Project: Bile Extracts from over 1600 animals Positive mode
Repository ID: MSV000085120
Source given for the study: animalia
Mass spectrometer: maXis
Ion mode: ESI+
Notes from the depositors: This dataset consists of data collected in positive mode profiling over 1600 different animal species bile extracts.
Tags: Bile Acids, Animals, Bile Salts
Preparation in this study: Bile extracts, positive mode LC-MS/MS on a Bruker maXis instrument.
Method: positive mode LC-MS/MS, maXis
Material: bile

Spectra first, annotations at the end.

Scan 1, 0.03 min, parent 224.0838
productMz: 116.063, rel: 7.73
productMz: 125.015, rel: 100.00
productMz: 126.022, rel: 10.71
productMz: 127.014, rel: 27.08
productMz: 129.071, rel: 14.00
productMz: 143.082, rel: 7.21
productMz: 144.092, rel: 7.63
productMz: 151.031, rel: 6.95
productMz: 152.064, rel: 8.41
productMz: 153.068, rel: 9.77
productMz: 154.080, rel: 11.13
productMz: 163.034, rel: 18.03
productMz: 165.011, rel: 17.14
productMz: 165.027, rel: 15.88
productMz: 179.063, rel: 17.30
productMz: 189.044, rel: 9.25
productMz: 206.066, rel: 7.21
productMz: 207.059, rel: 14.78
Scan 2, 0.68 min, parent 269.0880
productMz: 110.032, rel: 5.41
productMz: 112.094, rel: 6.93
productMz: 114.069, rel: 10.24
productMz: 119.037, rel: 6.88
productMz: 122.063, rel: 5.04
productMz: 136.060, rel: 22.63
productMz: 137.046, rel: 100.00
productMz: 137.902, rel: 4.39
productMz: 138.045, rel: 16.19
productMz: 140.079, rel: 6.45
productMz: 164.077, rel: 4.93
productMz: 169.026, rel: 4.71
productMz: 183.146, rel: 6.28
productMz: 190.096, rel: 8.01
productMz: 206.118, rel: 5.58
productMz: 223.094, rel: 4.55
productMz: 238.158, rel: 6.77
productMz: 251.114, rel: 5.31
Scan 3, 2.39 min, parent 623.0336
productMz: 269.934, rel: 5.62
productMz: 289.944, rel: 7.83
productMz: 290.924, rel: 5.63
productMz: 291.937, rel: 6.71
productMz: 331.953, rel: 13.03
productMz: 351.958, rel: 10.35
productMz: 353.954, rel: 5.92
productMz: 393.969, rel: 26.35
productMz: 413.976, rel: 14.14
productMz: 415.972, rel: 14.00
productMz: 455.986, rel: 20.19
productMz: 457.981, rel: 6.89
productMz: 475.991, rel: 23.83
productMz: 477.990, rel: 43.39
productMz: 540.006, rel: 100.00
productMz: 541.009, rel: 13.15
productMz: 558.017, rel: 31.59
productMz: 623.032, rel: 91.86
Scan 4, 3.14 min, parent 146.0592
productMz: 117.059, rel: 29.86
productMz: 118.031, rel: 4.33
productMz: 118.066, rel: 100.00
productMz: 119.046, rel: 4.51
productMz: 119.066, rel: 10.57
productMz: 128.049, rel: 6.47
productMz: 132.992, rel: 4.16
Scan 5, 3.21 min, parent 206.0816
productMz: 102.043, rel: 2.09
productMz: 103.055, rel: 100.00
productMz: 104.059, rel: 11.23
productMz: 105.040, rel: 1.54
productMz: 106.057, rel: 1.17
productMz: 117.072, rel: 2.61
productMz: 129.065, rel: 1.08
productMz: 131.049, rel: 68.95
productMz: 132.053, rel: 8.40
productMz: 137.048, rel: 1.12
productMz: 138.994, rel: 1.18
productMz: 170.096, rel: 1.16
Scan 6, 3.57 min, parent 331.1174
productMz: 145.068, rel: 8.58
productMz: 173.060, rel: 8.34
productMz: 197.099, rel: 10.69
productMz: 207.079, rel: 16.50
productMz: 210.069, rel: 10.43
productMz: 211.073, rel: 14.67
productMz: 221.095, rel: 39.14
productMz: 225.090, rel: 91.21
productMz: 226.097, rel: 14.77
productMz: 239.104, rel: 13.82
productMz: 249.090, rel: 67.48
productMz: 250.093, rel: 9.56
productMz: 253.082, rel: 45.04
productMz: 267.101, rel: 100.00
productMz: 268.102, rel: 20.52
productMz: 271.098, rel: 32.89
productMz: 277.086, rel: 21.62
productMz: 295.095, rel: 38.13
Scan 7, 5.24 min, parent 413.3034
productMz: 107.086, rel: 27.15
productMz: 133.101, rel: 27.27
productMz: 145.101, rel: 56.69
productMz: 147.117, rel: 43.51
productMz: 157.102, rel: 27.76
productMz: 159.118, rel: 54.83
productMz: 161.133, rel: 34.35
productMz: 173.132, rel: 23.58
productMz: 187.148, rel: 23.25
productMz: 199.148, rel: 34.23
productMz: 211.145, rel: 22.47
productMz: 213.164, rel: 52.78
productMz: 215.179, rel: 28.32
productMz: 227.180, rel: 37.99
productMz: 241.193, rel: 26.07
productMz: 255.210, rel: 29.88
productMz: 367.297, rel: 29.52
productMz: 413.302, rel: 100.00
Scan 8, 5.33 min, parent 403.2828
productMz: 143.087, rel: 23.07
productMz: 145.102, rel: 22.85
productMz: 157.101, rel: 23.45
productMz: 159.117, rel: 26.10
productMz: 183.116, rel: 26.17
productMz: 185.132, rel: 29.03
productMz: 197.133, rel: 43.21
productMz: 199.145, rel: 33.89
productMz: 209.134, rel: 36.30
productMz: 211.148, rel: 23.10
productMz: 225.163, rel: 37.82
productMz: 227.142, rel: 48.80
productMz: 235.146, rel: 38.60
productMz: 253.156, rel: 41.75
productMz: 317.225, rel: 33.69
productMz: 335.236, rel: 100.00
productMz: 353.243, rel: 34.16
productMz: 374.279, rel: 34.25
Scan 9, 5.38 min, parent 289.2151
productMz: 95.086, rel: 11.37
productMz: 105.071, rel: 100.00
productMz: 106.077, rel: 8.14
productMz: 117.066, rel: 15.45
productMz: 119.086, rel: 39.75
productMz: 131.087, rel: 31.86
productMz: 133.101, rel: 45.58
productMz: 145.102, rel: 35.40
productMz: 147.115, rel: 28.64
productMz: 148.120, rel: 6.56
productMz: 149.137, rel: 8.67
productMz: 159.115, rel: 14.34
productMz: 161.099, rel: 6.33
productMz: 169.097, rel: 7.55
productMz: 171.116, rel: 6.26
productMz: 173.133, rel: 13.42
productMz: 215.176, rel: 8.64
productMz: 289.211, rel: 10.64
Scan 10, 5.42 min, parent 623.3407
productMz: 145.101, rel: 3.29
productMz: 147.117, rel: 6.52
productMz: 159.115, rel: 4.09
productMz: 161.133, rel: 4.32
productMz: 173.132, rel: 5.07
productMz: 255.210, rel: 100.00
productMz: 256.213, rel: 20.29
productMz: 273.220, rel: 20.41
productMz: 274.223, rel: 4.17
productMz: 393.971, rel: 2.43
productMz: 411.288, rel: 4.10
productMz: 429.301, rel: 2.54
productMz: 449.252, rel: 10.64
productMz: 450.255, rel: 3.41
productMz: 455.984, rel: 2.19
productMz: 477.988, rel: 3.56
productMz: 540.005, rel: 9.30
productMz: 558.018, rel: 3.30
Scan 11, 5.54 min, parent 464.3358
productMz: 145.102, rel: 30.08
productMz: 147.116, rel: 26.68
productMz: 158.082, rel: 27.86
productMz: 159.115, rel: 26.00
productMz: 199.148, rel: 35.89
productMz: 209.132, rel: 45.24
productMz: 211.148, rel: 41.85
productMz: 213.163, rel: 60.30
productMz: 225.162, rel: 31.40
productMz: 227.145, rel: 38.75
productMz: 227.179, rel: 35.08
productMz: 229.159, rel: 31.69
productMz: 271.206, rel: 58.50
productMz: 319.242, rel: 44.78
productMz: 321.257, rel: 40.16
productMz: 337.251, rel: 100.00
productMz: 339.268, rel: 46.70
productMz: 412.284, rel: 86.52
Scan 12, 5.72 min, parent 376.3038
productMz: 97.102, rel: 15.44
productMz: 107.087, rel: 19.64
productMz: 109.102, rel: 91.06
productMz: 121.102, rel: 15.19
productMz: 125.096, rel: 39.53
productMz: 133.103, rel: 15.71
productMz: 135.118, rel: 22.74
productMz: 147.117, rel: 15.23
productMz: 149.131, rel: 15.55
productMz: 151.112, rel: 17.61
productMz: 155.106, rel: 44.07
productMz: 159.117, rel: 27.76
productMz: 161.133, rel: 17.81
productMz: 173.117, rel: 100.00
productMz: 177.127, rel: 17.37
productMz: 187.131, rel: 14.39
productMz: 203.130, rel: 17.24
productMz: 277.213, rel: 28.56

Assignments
1 (224.0838): Ion formula C12H15ClNO+; adduct and structure open. Class: Benzene and substituted derivatives.
Peaks: 207.059 C12H12ClO+ (NH3 lost) | 179.063 C11H12Cl+ (CH3NO lost) | 165.011 C9H6ClO+ (C3H9N lost) | 151.031 C9H8Cl+ (C3H7NO lost) | 129.071 C10H9+ (C2H6ClNO lost) | 125.015 C7H6Cl+ (C5H9NO lost)
2 (269.0880): Likely formula C10H12N4O5 ([M+H]+, ion C10H13N4O5+). Class: Purine nucleosides.
Peaks: 169.026 C6H5N2O4+ (C4H8N2O lost) | 137.046 C5H5N4O+ (C5H8O4 lost) | 136.060 C4H10NO4+ (C6H3N3O lost)
Possible structures for C10H12N4O5 [M+H]+ (probability): Allopurinol riboside, OCC1OC(n2ncc3c(O)ncnc32)C(O)C1O 0.28 | Inosine, O=c1nc[nH]c2c1ncn2C1OC(CO)C(O)C1O 0.12 | none of these 0.60
3 (623.0336): Not annotated.
4 (146.0592): Ion formula C9H8NO+; adduct and structure open. (p = 1.00).
Peaks: 128.049 C9H6N+ (H2O lost) | 118.066 C8H8N+ (CO lost)
5 (206.0816): Ion formula C11H12NO3+; adduct and structure open. Class: Cinnamic acids and derivatives. (p = 0.92).
Peaks: 131.049 C9H7O+ (C2H5NO2 lost) | 103.055 C8H7+ (C3H5NO3 lost)
6 (331.1174): Likely formula C18H18O6 ([M+H]+, ion C18H19O6+).
Peaks: 295.095 C18H15O4+ (2 H2O lost) | 277.086 C18H13O3+ (3 H2O lost) | 271.098 C16H15O4+ (C2H4O2 lost) | 267.101 C17H15O3+ (CH2O2 + H2O lost) | 249.090 C17H13O2+ (CH6O4 lost) | 225.090 C15H13O2+ (C3H6O4 lost) | 221.095 C16H13O+ (C2H6O5 lost) | 207.079 C15H11O+ (C3H8O5 lost) | 173.060 C11H9O2+ (C7H10O4 lost)
7 (413.3034): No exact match. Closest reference: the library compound, CC(CCC(O)C(C)C(=O)O)C1CCC2C3C(O)CC4CC(O)CCC4(C)C3CCC12C ([M+H-2H2O]+ 415.3207), shifted by -2.0157 (-H2). Ion formula C27H41O3+. Treat the relationship as a lead only.
Peaks: 413.302 C27H41O3+ precursor | 255.210 C19H27+ (C8H14O3 lost) | 227.180 C17H23+ (C10H18O3 lost) | 215.179 C16H23+ (C11H18O3 lost) | 213.164 C16H21+ | 199.148 C15H19+ | 187.148 C14H19+ | 173.132 C13H17+ | 161.133 C12H17+ | 159.118 C12H15+ | 157.102 C12H13+ | 147.117 C11H15+ | 145.101 C11H13+ | 133.101 C10H13+ | 107.086 C8H11+
8 (403.2828): Ion formula C25H39O4+; adduct and structure open.
Peaks: 335.236 C24H31O+ (CH8O3 lost) | 317.225 C24H29+ (CH10O4 lost) | 227.142 C16H19O+ (C9H20O3 lost) | 225.163 C17H21+ (C8H18O4 lost) | 211.148 C16H19+ (C9H20O4 lost) | 209.134 C16H17+ (C9H22O4 lost) | 197.133 C15H17+ | 185.132 C14H17+ | 183.116 C14H15+ | 159.117 C12H15+ | 157.101 C12H13+ | 145.102 C11H13+ | 143.087 C11H11+
Possible structures (probability): COC(=O)CCC(C)C1CCC2C3C(=O)CC4CC(O)CCC4(C)C3CC(O)C12C as [M+H-H2O]+ 0.38 | COC(=O)CCC(C)C1CC(O)C2C3C(O)CC4CC(O)CCC4(C)C3CC(O)C12C as [M+H-2H2O]+ 0.10 | none of these 0.52
9 (289.2151): Ion formula C19H29O2+; adduct and structure open. (p = 0.99).
Peaks: 173.133 C13H17+ (C6H12O2 lost) | 171.116 C13H15+ (C6H14O2 lost) | 145.102 C11H13+ (C8H16O2 lost) | 133.101 C10H13+ (C9H16O2 lost) | 131.087 C10H11+ (C9H18O2 lost) | 119.086 C9H11+ (C10H18O2 lost) | 105.071 C8H9+ (C11H20O2 lost) | 95.086 C7H11+ (C12H18O2 lost)
10 (623.3407): Likely formula C33H50O11 ([M+H]+, ion C33H51O11+).
Peaks: 449.252 C25H37O7+ (C8H14O4 lost) | 411.288 C27H39O3+ | 273.220 C19H29O+ | 255.210 C19H27+ | 173.132 C13H17+ | 161.133 C12H17+ | 147.117 C11H15+
Possible structures for C33H50O11 [M+H]+ (probability): CC1C2C(CC3C4CCC5CC(OC6OC(C(=O)O)C(O)C(O)C6O)CCC5(C)C4CCC32C)OC12CCC(C(=O)O)CO2 (in silico) 0.14 | none of these 0.86
11 (464.3358): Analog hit: glycocholic acid | CC(CCC(=O)NCC(=O)O)C1CCC2C3C(O)CC4CC(O)CCC4(C)C3CC(O)C12C | [M+H-H2O]+ | delta +16.0313 | +CH4. That gives C27H46NO5+. Treat the relationship as a lead only.
Peaks: 412.284 C26H38NO3+ (CH8O2 lost) | 337.251 C24H33O+ (C3H13NO4 lost) | 319.242 C24H31+ (C3H15NO5 lost) | 229.159 C16H21O+ | 227.179 C17H23+ | 227.145 C16H19O+ | 213.163 C16H21+ | 211.148 C16H19+ | 209.132 C16H17+ | 199.148 C15H19+ | 159.115 C12H15+ | 158.082 C7H12NO3+ | 147.116 C11H15+ | 145.102 C11H13+
12 (376.3038): Likely formula C20H38O5 ([M+NH4]+, ion C20H42NO5+).
Peaks: 177.127 C12H17O+ (C8H25NO4 lost) | 173.117 C9H17O3+ | 161.133 C12H17+ | 159.117 C12H15+ | 155.106 C9H15O2+ | 151.112 C10H15O+ | 147.117 C11H15+ | 135.118 C10H15+ | 125.096 C8H13O+ | 121.102 C9H13+ | 109.102 C8H13+ | 97.102 C7H13+
